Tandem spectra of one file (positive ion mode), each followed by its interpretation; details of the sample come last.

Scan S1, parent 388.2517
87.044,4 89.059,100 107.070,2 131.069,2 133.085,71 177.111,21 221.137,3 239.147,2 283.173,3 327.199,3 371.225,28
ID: [M+NH4]+ of C16H34O9: Octaethylene glycol, OCCOCCOCCOCCOCCOCCOCCOCCO. Eluted at 201 s.
Possible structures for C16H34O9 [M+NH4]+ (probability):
Octaethylene glycol, OCCOCCOCCOCCOCCOCCOCCOCCO (91%)
other (9%)
Peak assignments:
371.225 C16H35O9+ (NH3 lost)
177.111 C8H17O4+ (*CCOCCOCCOCCO)
133.085 C6H13O3+ (*CCOCCOCCO)
89.059 C4H9O2+ (*CCOCCO)
87.044 C4H7O2+

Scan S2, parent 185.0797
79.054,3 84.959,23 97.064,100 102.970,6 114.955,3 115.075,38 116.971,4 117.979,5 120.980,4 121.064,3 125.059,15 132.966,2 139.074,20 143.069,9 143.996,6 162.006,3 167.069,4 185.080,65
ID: Ion formula C9H13O4+; adduct and structure open. Eluted at 209 s.
Peak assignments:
185.080 C9H13O4+ (precursor)
143.069 C7H11O3+ (C2H2O lost)
139.074 C8H11O2+ (CH2O2 lost)
125.059 C7H9O2+ (C2H4O2 lost)
115.075 C6H11O2+ (C3H2O2 lost)
97.064 C6H9O+ (C3H4O3 lost)

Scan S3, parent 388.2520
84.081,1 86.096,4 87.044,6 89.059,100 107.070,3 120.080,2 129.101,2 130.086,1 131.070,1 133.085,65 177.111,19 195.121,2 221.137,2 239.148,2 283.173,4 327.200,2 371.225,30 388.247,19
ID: [M+NH4]+ of C16H34O9: Octaethylene glycol, OCCOCCOCCOCCOCCOCCOCCOCCO. Eluted at 213 s.
Possible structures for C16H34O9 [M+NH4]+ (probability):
Octaethylene glycol, OCCOCCOCCOCCOCCOCCOCCOCCO (91%)
other (9%)
Peak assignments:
388.247 C16H38NO9+ (precursor)
371.225 C16H35O9+ (NH3 lost)
283.173 C12H27O7+ (*OCCOCCOCCOCCOCCOCCO)
177.111 C8H17O4+ (*CCOCCOCCOCCO)
133.085 C6H13O3+ (*CCOCCOCCO)
89.059 C4H9O2+ (*CCOCCO)
87.044 C4H7O2+

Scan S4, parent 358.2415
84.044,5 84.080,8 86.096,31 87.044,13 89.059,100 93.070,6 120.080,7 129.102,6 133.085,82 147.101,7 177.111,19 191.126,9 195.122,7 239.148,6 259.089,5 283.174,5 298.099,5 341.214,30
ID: Ion formula C15H36NO8+; adduct and structure open. Eluted at 217 s.
Peak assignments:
341.214 C15H33O8+ (NH3 lost)
283.174 C12H27O7+ (C3H9NO lost)
239.148 C10H23O6+
195.122 C8H19O5+
191.126 C9H19O4+
177.111 C8H17O4+
147.101 C7H15O3+
133.085 C6H13O3+
93.070 C7H9+
89.059 C4H9O2+
87.044 C4H7O2+

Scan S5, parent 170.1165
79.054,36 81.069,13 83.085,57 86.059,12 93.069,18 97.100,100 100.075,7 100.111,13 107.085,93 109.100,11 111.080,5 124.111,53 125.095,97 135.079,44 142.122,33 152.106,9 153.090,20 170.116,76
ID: Ion formula C9H16NO2+; adduct and structure open. Eluted at 230 s.
Peak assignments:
170.116 C9H16NO2+ (precursor)
153.090 C9H13O2+ (NH3 lost)
152.106 C9H14NO+ (H2O lost)
142.122 C8H16NO+ (CO lost)
135.079 C9H11O+ (H2O + NH3 lost)
125.095 C8H13O+ (CH3NO lost)
124.111 C8H14N+ (CH2O2 lost)
111.080 C7H11O+ (C2H5NO lost)
109.100 C8H13+ (CH3NO2 lost)
107.085 C8H11+ (CH5NO2 lost)
100.111 C6H14N+ (C3H2O2 lost)
100.075 C5H10NO+ (C4H6O lost)
97.100 C7H13+ (C2H3NO2 lost)
93.069 C7H9+ (C2H7NO2 lost)
86.059 C4H8NO+ (C5H8O lost)
83.085 C6H11+ (C3H5NO2 lost)
81.069 C6H9+ (C3H7NO2 lost)
79.054 C6H7+ (C3H9NO2 lost)

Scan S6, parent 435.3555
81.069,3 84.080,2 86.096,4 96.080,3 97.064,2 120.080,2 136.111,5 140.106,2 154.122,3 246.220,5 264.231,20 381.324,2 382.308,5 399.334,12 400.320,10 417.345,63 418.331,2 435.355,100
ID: Likely formula C26H46N2O3 ([M+H]+, ion C26H47N2O3+). Eluted at 237 s.
Possible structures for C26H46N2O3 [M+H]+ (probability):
NCCC1CC(O)CCC1C=CC1CC(O)CC(C=CC2CCC(O)CC2CCN)C1 (16%)
OC12CCCCC3CCN4CCCC(CCCCCCC5CCN(CCC1)C2O5)C4O3 (in silico) (3%)
other (81%)
Peak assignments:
435.355 C26H47N2O3+ (precursor)
417.345 C26H45N2O2+ (H2O lost)
399.334 C26H43N2O+ (2 H2O lost)
382.308 C26H40NO+ (2 H2O + NH3 lost)
264.231 C17H30NO+
246.220 C17H28N+
154.122 C9H16NO+
136.111 C9H14N+
96.080 C6H10N+
86.096 C5H12N+
81.069 C6H9+

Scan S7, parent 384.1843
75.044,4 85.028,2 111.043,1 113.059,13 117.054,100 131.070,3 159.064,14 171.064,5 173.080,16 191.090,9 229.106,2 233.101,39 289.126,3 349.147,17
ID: Likely formula C15H26O10 ([M+NH4]+, ion C15H30NO10+). Class: Glycerolipids. Eluted at 243 s.
Possible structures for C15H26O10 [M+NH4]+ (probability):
CC(=O)OCC(O)COCC(COCC(O)COC(C)=O)OC(C)=O (13%)
other (87%)
Peak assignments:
349.147 C15H25O9+ (H2O + NH3 lost)
233.101 C10H17O6+
191.090 C8H15O5+
173.080 C8H13O4+
171.064 C8H11O4+
159.064 C7H11O4+
117.054 C5H9O3+
113.059 C6H9O2+

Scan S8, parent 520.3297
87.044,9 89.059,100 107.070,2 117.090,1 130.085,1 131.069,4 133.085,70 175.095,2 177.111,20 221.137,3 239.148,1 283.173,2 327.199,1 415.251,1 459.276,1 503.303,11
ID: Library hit: undecaethylene glycol; C22H46O12; [M+NH4]+; O(CCOCCOCCOCCO)CCOCCOCCOCCOCCOCCOCCO. Eluted at 244 s.
Peak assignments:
503.303 C22H47O12+ (NH3 lost)
221.137 C10H21O5+ (*CCOCCOCCOCCOCCO)
177.111 C8H17O4+ (*CCOCCOCCOCCO)
175.095 C8H15O4+
133.085 C6H13O3+ (*CCOCCOCCO)
131.069 C6H11O3+
89.059 C4H9O2+ (*CCOCCO)
87.044 C4H7O2+

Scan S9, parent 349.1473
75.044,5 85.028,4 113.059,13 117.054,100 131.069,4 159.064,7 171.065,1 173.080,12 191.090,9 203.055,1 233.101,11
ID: Ion formula probably C15H25O9+. Eluted at 244 s.
Peak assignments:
233.101 C10H17O6+
191.090 C8H15O5+
173.080 C8H13O4+
159.064 C7H11O4+
131.069 C6H11O3+
117.054 C5H9O3+
113.059 C6H9O2+
75.044 C3H7O2+

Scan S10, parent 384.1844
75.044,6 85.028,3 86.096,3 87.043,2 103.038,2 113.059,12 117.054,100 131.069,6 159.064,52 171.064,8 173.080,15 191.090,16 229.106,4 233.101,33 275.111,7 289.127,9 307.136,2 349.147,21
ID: Likely formula C15H26O10 ([M+NH4]+, ion C15H30NO10+). Eluted at 248 s.
Possible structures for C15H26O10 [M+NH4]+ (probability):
CC(=O)OCC(O)COCC(COCC(O)COC(C)=O)OC(C)=O (13%)
other (87%)
Peak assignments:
349.147 C15H25O9+ (H2O + NH3 lost)
289.127 C13H21O7+ (C2H9NO3 lost)
275.111 C12H19O7+
233.101 C10H17O6+
191.090 C8H15O5+
173.080 C8H13O4+
171.064 C8H11O4+
159.064 C7H11O4+
131.069 C6H11O3+
117.054 C5H9O3+
113.059 C6H9O2+
75.044 C3H7O2+

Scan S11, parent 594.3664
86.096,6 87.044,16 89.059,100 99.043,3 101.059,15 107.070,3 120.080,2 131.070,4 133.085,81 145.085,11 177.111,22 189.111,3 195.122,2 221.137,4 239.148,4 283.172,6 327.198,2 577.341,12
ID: Ion formula C25H56NO14+; adduct and structure open. Eluted at 249 s.
Peak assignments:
577.341 C25H53O14+ (NH3 lost)
239.148 C10H23O6+
177.111 C8H17O4+
145.085 C7H13O3+
133.085 C6H13O3+
131.070 C6H11O3+
101.059 C5H9O2+
89.059 C4H9O2+
87.044 C4H7O2+

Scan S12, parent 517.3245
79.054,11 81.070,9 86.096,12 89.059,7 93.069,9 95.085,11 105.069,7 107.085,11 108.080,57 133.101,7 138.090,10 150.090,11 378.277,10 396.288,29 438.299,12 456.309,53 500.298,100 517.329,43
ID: Likely formula C29H41NO6 ([M+NH4]+, ion C29H45N2O6+). Eluted at 249 s.
Peak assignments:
517.329 C29H45N2O6+ (precursor)
500.298 C29H42NO6+ (NH3 lost)
456.309 C28H42NO4+ (CH3NO2 lost)
396.288 C26H38NO2+
378.277 C26H36NO+
150.090 C9H12NO+
138.090 C8H12NO+
133.101 C10H13+
108.080 C7H10N+
107.085 C8H11+
105.069 C8H9+
95.085 C7H11+
93.069 C7H9+
86.096 C5H12N+
81.070 C6H9+
79.054 C6H7+

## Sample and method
Source given for the study: environmental samples
Instrument: Q Exactive
Preparation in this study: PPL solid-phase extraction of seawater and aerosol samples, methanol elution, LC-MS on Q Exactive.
Study design: Non-targeted metabolomics of solid-phase extracted dissolved organic matter from seawater and sea spray aerosol produced in a marine aerosol reactor tank during induced phytoplankton blooms. Samples come from several bloom stages and blanks.
Sample: extract: PPL solid-phase extraction, methanol elution; time: bloom 2A
Data set: IIN - MART2018 Sea Spray Aerosol
Keywords: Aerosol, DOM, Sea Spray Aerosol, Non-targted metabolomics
